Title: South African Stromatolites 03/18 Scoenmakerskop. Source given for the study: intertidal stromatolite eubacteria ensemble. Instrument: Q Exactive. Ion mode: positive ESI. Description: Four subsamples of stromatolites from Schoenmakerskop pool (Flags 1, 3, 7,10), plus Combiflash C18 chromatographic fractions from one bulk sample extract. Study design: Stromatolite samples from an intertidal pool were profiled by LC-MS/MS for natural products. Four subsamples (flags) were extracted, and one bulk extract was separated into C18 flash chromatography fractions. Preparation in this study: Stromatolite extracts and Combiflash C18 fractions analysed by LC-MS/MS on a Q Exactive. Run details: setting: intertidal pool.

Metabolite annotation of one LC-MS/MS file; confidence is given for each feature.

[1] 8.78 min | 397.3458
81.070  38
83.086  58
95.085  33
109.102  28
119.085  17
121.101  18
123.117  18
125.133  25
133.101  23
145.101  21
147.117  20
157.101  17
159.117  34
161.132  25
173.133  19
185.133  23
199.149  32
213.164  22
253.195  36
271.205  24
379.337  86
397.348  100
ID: Composition C28H45O+; not identified further. Class: Steroids and steroid derivatives.
Peaks: 397.348: C28H45O+ precursor; 379.337: C28H43+ (loss of H2O); 271.205: C19H27O+ (loss of C9H18); 253.195: C19H25+ (loss of C9H20O); 213.164: C16H21+ (loss of C12H24O); 199.149: C15H19+ (loss of C13H26O); 185.133: C14H17+; 173.133: C13H17+; 161.132: C12H17+; 159.117: C12H15+; 157.101: C12H13+; 147.117: C11H15+; 145.101: C11H13+; 133.101: C10H13+; 125.133: C9H17+; 123.117: C9H15+; 121.101: C9H13+; 119.085: C9H11+; 109.102: C8H13+; 95.085: C7H11+; 83.086: C6H11+; 81.070: C6H9+
Candidates, with the chance of each: CC(C)=C(C)CCC(C)C1CCC2C3=CC=C4CC(O)CCC4(C)C3CCC21C as [M+H]+ (0.17); CC(CCC(C)C(C)(C)O)C1CCC2C3=CC=C4CC(O)CCC4(C)C3CCC21C as [M+H-H2O]+ (0.09); not listed (0.74)

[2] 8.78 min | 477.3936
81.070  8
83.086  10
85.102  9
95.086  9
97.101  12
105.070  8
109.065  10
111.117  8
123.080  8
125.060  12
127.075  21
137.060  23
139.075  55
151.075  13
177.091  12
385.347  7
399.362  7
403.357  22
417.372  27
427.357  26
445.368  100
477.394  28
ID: Composition C30H53O4+; not identified further. Class: Prenol lipids.
Peaks: 477.394: C30H53O4+ precursor; 445.368: C29H49O3+ (loss of CH4O); 427.357: C29H47O2+ (loss of CH6O2); 417.372: C28H49O2+ (loss of C2H4O2); 403.357: C27H47O2+ (loss of C3H6O2); 399.362: C28H47O+ (loss of C2H6O3); 385.347: C27H45O+ (loss of C3H8O3); 177.091: C11H13O2+; 151.075: C9H11O2+; 139.075: C8H11O2+; 137.060: C8H9O2+; 127.075: C7H11O2+; 125.060: C7H9O2+; 123.080: C8H11O+; 111.117: C8H15+; 109.065: C7H9O+; 105.070: C8H9+; 97.101: C7H13+; 95.086: C7H11+; 85.102: C6H13+; 83.086: C6H11+; 81.070: C6H9+

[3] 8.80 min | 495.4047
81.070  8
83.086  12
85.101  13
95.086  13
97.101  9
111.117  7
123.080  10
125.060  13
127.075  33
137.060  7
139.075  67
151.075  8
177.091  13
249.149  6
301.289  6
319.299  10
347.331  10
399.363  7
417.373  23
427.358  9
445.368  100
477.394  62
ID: Composition C30H55O5+; not identified further.
Peaks: 477.394: C30H53O4+ (loss of H2O); 445.368: C29H49O3+ (loss of CH6O2); 427.358: C29H47O2+ (loss of CH8O3); 417.373: C28H49O2+ (loss of C2H6O3); 399.363: C28H47O+ (loss of C2H8O4); 347.331: C24H43O+ (loss of C6H12O4); 319.299: C22H39O+ (loss of C8H16O4); 301.289: C22H37+ (loss of C8H18O5); 249.149: C15H21O3+; 177.091: C11H13O2+; 151.075: C9H11O2+; 139.075: C8H11O2+; 137.060: C8H9O2+; 127.075: C7H11O2+; 125.060: C7H9O2+; 123.080: C8H11O+; 111.117: C8H15+; 97.101: C7H13+; 95.086: C7H11+; 85.101: C6H13+; 83.086: C6H11+; 81.070: C6H9+

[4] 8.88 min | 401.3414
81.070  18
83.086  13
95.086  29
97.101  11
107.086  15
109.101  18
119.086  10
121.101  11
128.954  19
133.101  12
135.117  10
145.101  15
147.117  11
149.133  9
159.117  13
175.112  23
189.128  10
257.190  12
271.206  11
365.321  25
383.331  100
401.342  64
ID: Composition C27H45O2+; not identified further. Class: Steroids and steroid derivatives.
Peaks: 401.342: C27H45O2+ precursor; 383.331: C27H43O+ (loss of H2O); 365.321: C27H41+ (loss of 2 H2O); 271.206: C19H27O+ (loss of C8H18O); 257.190: C18H25O+ (loss of C9H20O); 189.128: C13H17O+; 175.112: C12H15O+; 159.117: C12H15+; 149.133: C11H17+; 147.117: C11H15+; 145.101: C11H13+; 135.117: C10H15+; 133.101: C10H13+; 121.101: C9H13+; 119.086: C9H11+; 109.101: C8H13+; 107.086: C8H11+; 97.101: C7H13+; 95.086: C7H11+; 83.086: C6H11+; 81.070: C6H9+

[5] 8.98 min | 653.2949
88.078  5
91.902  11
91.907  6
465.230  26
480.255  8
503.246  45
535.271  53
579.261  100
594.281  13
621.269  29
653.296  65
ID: Likely formula C37H40N4O7 ([M+H]+, ion C37H41N4O7+). Class: Tetrapyrroles and derivatives.
Peaks: 653.296: C37H41N4O7+ precursor; 621.269: C36H37N4O6+ (loss of CH4O); 594.281: C35H38N4O5+•; 579.261: C34H35N4O5+ (loss of C3H6O2); 480.255: C32H34NO3+ (loss of C5H7N3O4); 465.230: C29H29N4O2+ (loss of C8H12O5)
Candidates for C37H40N4O7 [M+H]+, with the chance of each: C=Cc1c(C)c2cc3nc(c4c5nc(cc6[nH]c(cc1[nH]2)c(C)c6CC)C(C)=C5C(=O)OC4(OC)C(=O)OC)C(CCC(=O)OC)C3C (0.22); C=Cc1c2[nH]c(c1C)C=C1N=C(C(=C(O)C(=O)OC)C3=NC(=CC4=NC(=C2)C(C)=C4CC)C(C)=C3C(=O)OC)C(CCC(=O)OC)C1C (0.22); CCC1=C(C=O)c2cc3[nH]c(cc4nc(c5c6[nH]c(cc1n2)c(C)c6C(=O)C5(OC)C(=O)OC)C(CCC(=O)OC)C4C)c(C)c3CC (in silico) (0.03); not listed (0.53)

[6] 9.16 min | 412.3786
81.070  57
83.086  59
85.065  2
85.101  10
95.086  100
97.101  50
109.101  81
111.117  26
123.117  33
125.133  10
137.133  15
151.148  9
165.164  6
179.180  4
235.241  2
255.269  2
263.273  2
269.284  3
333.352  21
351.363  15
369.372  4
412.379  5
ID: Composition C25H50NO3+; not identified further. Class: Fatty Acyls.
Peaks: 412.379: C25H50NO3+ precursor; 369.372: C24H49O2+ (loss of HNCO); 351.363: C24H47O+ (loss of CH3NO2); 333.352: C24H45+ (loss of CH5NO3); 165.164: C12H21+; 151.148: C11H19+; 137.133: C10H17+; 125.133: C9H17+; 123.117: C9H15+; 111.117: C8H15+; 109.101: C8H13+; 97.101: C7H13+; 95.086: C7H11+; 85.101: C6H13+; 83.086: C6H11+; 81.070: C6H9+

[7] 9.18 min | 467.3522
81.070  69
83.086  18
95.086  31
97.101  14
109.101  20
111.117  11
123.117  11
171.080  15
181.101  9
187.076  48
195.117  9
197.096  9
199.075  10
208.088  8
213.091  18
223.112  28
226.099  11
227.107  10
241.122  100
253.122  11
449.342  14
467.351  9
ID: Composition C31H47O3+; not identified further. Class: Prenol lipids.
Peaks: 467.351: C31H47O3+ precursor; 449.342: C31H45O2+ (loss of H2O); 253.122: C17H17O2+; 241.122: C16H17O2+; 227.107: C15H15O2+; 226.099: C15H14O2+•; 223.112: C16H15O+; 213.091: C14H13O2+; 199.075: C13H11O2+; 197.096: C14H13O+; 195.117: C15H15+; 187.076: C12H11O2+; 181.101: C14H13+; 171.080: C12H11O+; 123.117: C9H15+; 111.117: C8H15+; 109.101: C8H13+; 97.101: C7H13+; 95.086: C7H11+; 83.086: C6H11+; 81.070: C6H9+

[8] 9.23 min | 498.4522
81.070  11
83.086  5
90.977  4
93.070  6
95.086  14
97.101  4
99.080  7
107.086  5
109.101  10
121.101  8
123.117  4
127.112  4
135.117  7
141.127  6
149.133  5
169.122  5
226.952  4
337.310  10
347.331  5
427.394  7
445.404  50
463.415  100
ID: Likely formula C30H56O4 ([M+NH4]+, ion C30H60NO4+). Class: Fatty Acyls.
Peaks: 463.415: C30H55O3+ (loss of H2O + NH3); 445.404: C30H53O2+ (loss of 2 H2O + NH3); 427.394: C30H51O+ (loss of H9NO3); 337.310: C22H41O2+ (loss of C8H19NO2); 169.122: C10H17O2+; 149.133: C11H17+; 141.127: C9H17O+; 135.117: C10H15+; 121.101: C9H13+; 109.101: C8H13+; 107.086: C8H11+; 99.080: C6H11O+; 97.101: C7H13+; 95.086: C7H11+; 93.070: C7H9+; 83.086: C6H11+; 81.070: C6H9+
Candidates for C30H56O4 [M+NH4]+, with the chance of each: CCCCCC(=O)CCCC(=O)CCCCCCCCCCCCCCCCCCCC(=O)O (in silico) (0.07); CCCCCCCCCCCCCCCCC(C)C1OC1CC1CC1CC(O)C(CC)C(=O)O (0.03); not listed (0.90)

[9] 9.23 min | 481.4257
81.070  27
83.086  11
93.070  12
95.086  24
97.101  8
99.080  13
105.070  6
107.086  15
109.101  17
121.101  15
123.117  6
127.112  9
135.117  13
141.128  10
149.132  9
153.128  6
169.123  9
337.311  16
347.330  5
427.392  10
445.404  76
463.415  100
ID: Likely formula C30H56O4 ([M+H]+, ion C30H57O4+). Class: Fatty Acyls.
Peaks: 463.415: C30H55O3+ (loss of H2O); 445.404: C30H53O2+ (loss of 2 H2O); 427.392: C30H51O+ (loss of 3 H2O); 347.330: C24H43O+ (loss of C6H14O3); 337.311: C22H41O2+ (loss of C8H16O2); 169.123: C10H17O2+; 153.128: C10H17O+; 149.132: C11H17+; 141.128: C9H17O+; 135.117: C10H15+; 127.112: C8H15O+; 123.117: C9H15+; 121.101: C9H13+; 109.101: C8H13+; 107.086: C8H11+; 105.070: C8H9+; 99.080: C6H11O+; 97.101: C7H13+; 95.086: C7H11+; 93.070: C7H9+; 83.086: C6H11+; 81.070: C6H9+

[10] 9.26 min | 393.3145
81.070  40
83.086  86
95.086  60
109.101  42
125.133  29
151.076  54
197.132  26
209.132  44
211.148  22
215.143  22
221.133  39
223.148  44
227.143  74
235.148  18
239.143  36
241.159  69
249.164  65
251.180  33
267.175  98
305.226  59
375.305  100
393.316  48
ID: Composition C28H41O+; not identified further.
Peaks: 393.316: C28H41O+ precursor; 375.305: C28H39+ (loss of H2O); 305.226: C23H29+ (loss of C5H12O); 267.175: C19H23O+ (loss of C9H18); 251.180: C19H23+ (loss of C9H18O); 249.164: C19H21+ (loss of C9H20O); 241.159: C17H21O+ (loss of C11H20); 239.143: C17H19O+ (loss of C11H22); 235.148: C18H19+ (loss of C10H22O); 227.143: C16H19O+ (loss of C12H22); 223.148: C17H19+ (loss of C11H22O); 221.133: C17H17+ (loss of C11H24O); 215.143: C15H19O+ (loss of C13H22); 211.148: C16H19+ (loss of C12H22O); 209.132: C16H17+ (loss of C12H24O); 197.132: C15H17+ (loss of C13H24O); 125.133: C9H17+; 109.101: C8H13+; 95.086: C7H11+; 83.086: C6H11+; 81.070: C6H9+

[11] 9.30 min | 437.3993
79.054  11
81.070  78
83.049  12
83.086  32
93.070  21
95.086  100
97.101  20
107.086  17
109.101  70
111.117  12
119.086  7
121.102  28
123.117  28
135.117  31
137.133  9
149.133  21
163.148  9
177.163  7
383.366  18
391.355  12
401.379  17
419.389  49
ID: Composition C28H53O3+; not identified further.
Peaks: 419.389: C28H51O2+ (loss of H2O); 401.379: C28H49O+ (loss of 2 H2O); 163.148: C12H19+; 149.133: C11H17+; 137.133: C10H17+; 135.117: C10H15+; 123.117: C9H15+; 121.102: C9H13+; 119.086: C9H11+; 111.117: C8H15+; 109.101: C8H13+; 107.086: C8H11+; 97.101: C7H13+; 95.086: C7H11+; 93.070: C7H9+; 83.086: C6H11+; 83.049: C5H7O+; 81.070: C6H9+; 79.054: C6H7+

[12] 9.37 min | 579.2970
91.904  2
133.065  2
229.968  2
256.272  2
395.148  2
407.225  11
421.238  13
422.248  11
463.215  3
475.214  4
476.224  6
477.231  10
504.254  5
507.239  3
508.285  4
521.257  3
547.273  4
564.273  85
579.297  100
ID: Likely formula C35H38N4O4 ([M+H]+, ion C35H39N4O4+). Class: Tetrapyrroles and derivatives.
Peaks: 579.297: C35H39N4O4+ precursor; 564.273: C34H36N4O4+•; 547.273: C34H35N4O3+ (loss of CH4O); 508.285: C34H38NO3+ (loss of CHN3O); 504.254: C34H34NO3+ (loss of CH5N3O); 476.224: C32H30NO3+ (loss of C3H9N3O); 475.214: C30H27N4O2+ (loss of C5H12O2); 422.248: C30H32NO+ (loss of C5H7N3O3)
Candidates for C35H38N4O4 [M+H]+, with the chance of each: CCC1=C(C)C2=NC1=CC1=C(C)C3=C(O)CC(=C4NC(=C(C)C5=NC(=C2)C(C(C)=O)=C5C)C(C)C4CCC(=O)OC)C3=N1 (0.13); CCC(O)=C1C2=NC(=C1C)C=C1NC(=C3CC(=O)C4=C(C)C(=CC5=NC(=C2)C(C)=C5CC)N=C34)C(CCC(=O)OC)C1C (0.06); not listed (0.81)

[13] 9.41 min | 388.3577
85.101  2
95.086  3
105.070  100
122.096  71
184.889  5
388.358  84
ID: C26H45NO, [M+H]+, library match (level 2). SMILES CCCCCCCCCCCCCCCCCC(=O)NCCc1ccccc1 Branching and double-bond position are not determined by this spectrum.
Peaks: 388.358: C26H46NO+ precursor; 122.096: C8H12N+; 105.070: C8H9+; 95.086: C7H11+; 85.101: C6H13+

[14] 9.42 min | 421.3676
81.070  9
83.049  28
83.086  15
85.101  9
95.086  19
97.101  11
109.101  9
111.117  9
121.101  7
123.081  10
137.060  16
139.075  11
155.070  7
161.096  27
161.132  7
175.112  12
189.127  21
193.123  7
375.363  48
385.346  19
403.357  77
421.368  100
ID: Composition C27H49O3+; not identified further.
Peaks: 421.368: C27H49O3+ precursor; 403.357: C27H47O2+ (loss of H2O); 385.346: C27H45O+ (loss of 2 H2O); 375.363: C26H47O+ (loss of CH2O2); 193.123: C12H17O2+; 189.127: C13H17O+; 175.112: C12H15O+; 161.132: C12H17+; 161.096: C11H13O+; 155.070: C8H11O3+; 139.075: C8H11O2+; 137.060: C8H9O2+; 123.081: C8H11O+; 121.101: C9H13+; 111.117: C8H15+; 109.101: C8H13+; 97.101: C7H13+; 95.086: C7H11+; 85.101: C6H13+; 83.086: C6H11+; 83.049: C5H7O+; 81.070: C6H9+

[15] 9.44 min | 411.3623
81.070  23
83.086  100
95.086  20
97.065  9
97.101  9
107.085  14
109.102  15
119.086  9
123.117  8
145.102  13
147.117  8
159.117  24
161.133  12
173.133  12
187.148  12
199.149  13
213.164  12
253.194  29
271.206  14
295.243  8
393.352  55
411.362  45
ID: Composition C29H47O+; not identified further. Class: Steroids and steroid derivatives.
Peaks: 411.362: C29H47O+ precursor; 393.352: C29H45+ (loss of H2O); 295.243: C22H31+ (loss of C7H16O); 271.206: C19H27O+ (loss of C10H20); 253.194: C19H25+ (loss of C10H22O); 213.164: C16H21+ (loss of C13H26O); 199.149: C15H19+; 187.148: C14H19+; 173.133: C13H17+; 161.133: C12H17+; 159.117: C12H15+; 147.117: C11H15+; 145.102: C11H13+; 123.117: C9H15+; 119.086: C9H11+; 109.102: C8H13+; 107.085: C8H11+; 97.101: C7H13+; 97.065: C6H9O+; 95.086: C7H11+; 83.086: C6H11+; 81.070: C6H9+
Candidates, with the chance of each: 7-dehydroporiferasterol, CCC(C=CC(C)C1CCC2C3=CC=C4CC(O)CCC4(C)C3CCC21C)C(C)C as [M+H]+ (0.30); C=C1CCC(O)CC1=CC=C1CCCC2(C)C1CCC2C(C)C=CC(CC)C(C)C as [M+H]+ (0.06); CC(=CC(C)C(C)C)C(C)C1CCC2C3=CC=C4CC(O)CCC4(C)C3CCC21C as [M+H]+ (0.05); 7alpha-Hydroxystigmasterol, CCC(C=CC(C)C1CCC2C3C(O)C=C4CC(O)CCC4(C)C3CCC12C)C(C)C as [M+H-H2O]+ (0.05); not listed (0.54)

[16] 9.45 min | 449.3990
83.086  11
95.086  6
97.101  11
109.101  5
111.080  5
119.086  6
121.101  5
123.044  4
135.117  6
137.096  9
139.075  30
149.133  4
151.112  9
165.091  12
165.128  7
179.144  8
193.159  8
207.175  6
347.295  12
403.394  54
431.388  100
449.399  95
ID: Composition C29H53O3+; not identified further.
Peaks: 449.399: C29H53O3+ precursor; 431.388: C29H51O2+ (loss of H2O); 403.394: C28H51O+ (loss of CH2O2); 347.295: C23H39O2+ (loss of C6H14O); 207.175: C14H23O+; 193.159: C13H21O+; 179.144: C12H19O+; 165.128: C11H17O+; 165.091: C10H13O2+; 151.112: C10H15O+; 149.133: C11H17+; 139.075: C8H11O2+; 137.096: C9H13O+; 135.117: C10H15+; 123.044: C7H7O2+; 121.101: C9H13+; 119.086: C9H11+; 111.080: C7H11O+; 109.101: C8H13+; 97.101: C7H13+; 95.086: C7H11+; 83.086: C6H11+

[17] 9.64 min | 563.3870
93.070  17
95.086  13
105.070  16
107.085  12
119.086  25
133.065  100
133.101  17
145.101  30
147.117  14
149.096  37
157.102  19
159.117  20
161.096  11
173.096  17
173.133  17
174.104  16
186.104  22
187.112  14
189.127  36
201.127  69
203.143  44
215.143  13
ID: Ion formula probably C40H51O2+. This ion alone may not settle the call.
Peaks: 215.143: C15H19O+; 203.143: C14H19O+; 201.127: C14H17O+; 189.127: C13H17O+; 187.112: C13H15O+; 186.104: C13H14O+•; 174.104: C12H14O+•; 173.133: C13H17+; 173.096: C12H13O+; 161.096: C11H13O+; 159.117: C12H15+; 157.102: C12H13+; 149.096: C10H13O+; 147.117: C11H15+; 145.101: C11H13+; 133.101: C10H13+; 133.065: C9H9O+; 119.086: C9H11+; 107.085: C8H11+; 105.070: C8H9+; 95.086: C7H11+; 93.070: C7H9+

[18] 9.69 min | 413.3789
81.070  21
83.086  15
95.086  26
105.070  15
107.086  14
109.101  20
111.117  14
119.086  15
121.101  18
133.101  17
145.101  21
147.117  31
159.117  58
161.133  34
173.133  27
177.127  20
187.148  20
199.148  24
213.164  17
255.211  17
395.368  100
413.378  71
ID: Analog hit: 7alpha-Hydroxycholesterol | CC(C)CCCC(C)C1CCC2C3C(O)C=C4CC(O)CCC4(C)C3CCC12C | [M+H-H2O]+ | delta +28.0313 | +C2H4. That gives C29H49O+.
Peaks: 413.378: C29H49O+ precursor; 395.368: C29H47+ (loss of H2O); 255.211: C19H27+ (loss of C10H22O); 213.164: C16H21+; 199.148: C15H19+; 187.148: C14H19+; 177.127: C12H17O+; 173.133: C13H17+; 161.133: C12H17+; 159.117: C12H15+; 147.117: C11H15+; 145.101: C11H13+; 133.101: C10H13+; 121.101: C9H13+; 119.086: C9H11+; 111.117: C8H15+; 109.101: C8H13+; 107.086: C8H11+; 105.070: C8H9+; 95.086: C7H11+; 83.086: C6H11+; 81.070: C6H9+

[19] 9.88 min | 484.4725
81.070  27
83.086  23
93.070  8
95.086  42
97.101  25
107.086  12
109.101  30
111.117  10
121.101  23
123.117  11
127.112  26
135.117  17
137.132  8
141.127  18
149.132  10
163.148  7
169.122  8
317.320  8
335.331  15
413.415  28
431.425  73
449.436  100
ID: Likely formula C30H58O3 ([M+NH4]+, ion C30H62NO3+). Class: Fatty Acyls.
Peaks: 449.436: C30H57O2+ (loss of H2O + NH3); 431.425: C30H55O+ (loss of 2 H2O + NH3); 413.415: C30H53+ (loss of H9NO3); 169.122: C10H17O2+; 163.148: C12H19+; 149.132: C11H17+; 141.127: C9H17O+; 137.132: C10H17+; 135.117: C10H15+; 127.112: C8H15O+; 123.117: C9H15+; 121.101: C9H13+; 111.117: C8H15+; 109.101: C8H13+; 107.086: C8H11+; 97.101: C7H13+; 95.086: C7H11+; 93.070: C7H9+; 83.086: C6H11+; 81.070: C6H9+

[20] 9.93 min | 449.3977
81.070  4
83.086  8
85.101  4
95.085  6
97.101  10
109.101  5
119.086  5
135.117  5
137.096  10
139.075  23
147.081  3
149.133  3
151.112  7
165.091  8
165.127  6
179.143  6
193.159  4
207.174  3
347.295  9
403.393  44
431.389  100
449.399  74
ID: Composition C29H53O3+; not identified further.
Peaks: 449.399: C29H53O3+ precursor; 431.389: C29H51O2+ (loss of H2O); 403.393: C28H51O+ (loss of CH2O2); 347.295: C23H39O2+ (loss of C6H14O); 179.143: C12H19O+; 165.127: C11H17O+; 165.091: C10H13O2+; 151.112: C10H15O+; 139.075: C8H11O2+; 137.096: C9H13O+; 135.117: C10H15+; 119.086: C9H11+; 109.101: C8H13+; 97.101: C7H13+; 95.085: C7H11+; 83.086: C6H11+

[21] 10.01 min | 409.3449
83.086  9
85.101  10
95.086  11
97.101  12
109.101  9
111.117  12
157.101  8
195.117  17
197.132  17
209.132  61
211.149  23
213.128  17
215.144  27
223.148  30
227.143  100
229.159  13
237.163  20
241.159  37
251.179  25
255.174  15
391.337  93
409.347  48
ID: Composition C29H45O+; not identified further. Class: Steroids and steroid derivatives.
Peaks: 409.347: C29H45O+ precursor; 391.337: C29H43+ (loss of H2O); 255.174: C18H23O+ (loss of C11H22); 251.179: C19H23+ (loss of C10H22O); 241.159: C17H21O+ (loss of C12H24); 229.159: C16H21O+ (loss of C13H24); 227.143: C16H19O+ (loss of C13H26); 223.148: C17H19+ (loss of C12H26O); 215.144: C15H19O+ (loss of C14H26); 213.128: C15H17O+ (loss of C14H28); 211.149: C16H19+ (loss of C13H26O); 209.132: C16H17+; 197.132: C15H17+; 195.117: C15H15+; 157.101: C12H13+; 111.117: C8H15+; 109.101: C8H13+; 97.101: C7H13+; 95.086: C7H11+; 85.101: C6H13+; 83.086: C6H11+

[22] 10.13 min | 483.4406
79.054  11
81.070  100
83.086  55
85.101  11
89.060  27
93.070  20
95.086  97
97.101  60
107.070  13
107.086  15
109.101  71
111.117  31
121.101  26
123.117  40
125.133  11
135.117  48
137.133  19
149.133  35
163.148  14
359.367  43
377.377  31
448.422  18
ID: Likely formula C30H58O4 ([M+H]+, ion C30H59O4+). Class: Glycerolipids.
Peaks: 377.377: C26H49O+ (loss of C4H10O3); 163.148: C12H19+; 149.133: C11H17+; 137.133: C10H17+; 135.117: C10H15+; 125.133: C9H17+; 123.117: C9H15+; 121.101: C9H13+; 111.117: C8H15+; 109.101: C8H13+; 107.086: C8H11+; 107.070: C4H11O3+; 97.101: C7H13+; 95.086: C7H11+; 93.070: C7H9+; 85.101: C6H13+; 83.086: C6H11+; 81.070: C6H9+; 79.054: C6H7+

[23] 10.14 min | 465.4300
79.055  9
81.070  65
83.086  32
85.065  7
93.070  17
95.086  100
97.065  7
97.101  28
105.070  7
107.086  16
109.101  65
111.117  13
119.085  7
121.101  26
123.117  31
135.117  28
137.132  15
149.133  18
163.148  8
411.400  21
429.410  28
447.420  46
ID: Composition C30H57O3+; not identified further. Class: Fatty Acyls.
Peaks: 447.420: C30H55O2+ (loss of H2O); 429.410: C30H53O+ (loss of 2 H2O); 411.400: C30H51+ (loss of 3 H2O); 163.148: C12H19+; 149.133: C11H17+; 137.132: C10H17+; 135.117: C10H15+; 123.117: C9H15+; 121.101: C9H13+; 119.085: C9H11+; 111.117: C8H15+; 109.101: C8H13+; 107.086: C8H11+; 105.070: C8H9+; 97.101: C7H13+; 97.065: C6H9O+; 95.086: C7H11+; 93.070: C7H9+; 85.065: C5H9O+; 83.086: C6H11+; 81.070: C6H9+; 79.055: C6H7+

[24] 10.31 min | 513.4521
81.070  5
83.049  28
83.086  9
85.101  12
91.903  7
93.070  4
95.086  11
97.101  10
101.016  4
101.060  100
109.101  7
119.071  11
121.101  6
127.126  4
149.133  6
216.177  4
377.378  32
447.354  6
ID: Likely formula C31H60O5 ([M+H]+, ion C31H61O5+).
Peaks: 377.378: C26H49O+ (loss of C5H12O4); 149.133: C11H17+; 121.101: C9H13+; 119.071: C5H11O3+; 109.101: C8H13+; 101.060: C5H9O2+; 97.101: C7H13+; 95.086: C7H11+; 93.070: C7H9+; 85.101: C6H13+; 83.086: C6H11+; 83.049: C5H7O+; 81.070: C6H9+

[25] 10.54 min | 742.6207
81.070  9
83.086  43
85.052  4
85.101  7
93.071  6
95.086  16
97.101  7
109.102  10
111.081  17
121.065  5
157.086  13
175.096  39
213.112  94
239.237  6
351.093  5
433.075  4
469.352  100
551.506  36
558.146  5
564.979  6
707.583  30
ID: Likely formula C43H80O8 ([M+NH4]+, ion C43H84NO8+). Class: Glycerolipids.
Peaks: 707.583: C43H79O7+ (loss of H2O + NH3); 551.506: C35H67O4+ (loss of C8H17NO4); 469.352: C27H49O6+; 239.237: C16H31O+; 213.112: C11H17O4+; 175.096: C8H15O4+; 157.086: C8H13O3+; 121.065: C8H9O+; 111.081: C7H11O+; 109.102: C8H13+; 97.101: C7H13+; 95.086: C7H11+; 93.071: C7H9+; 85.101: C6H13+; 83.086: C6H11+; 81.070: C6H9+
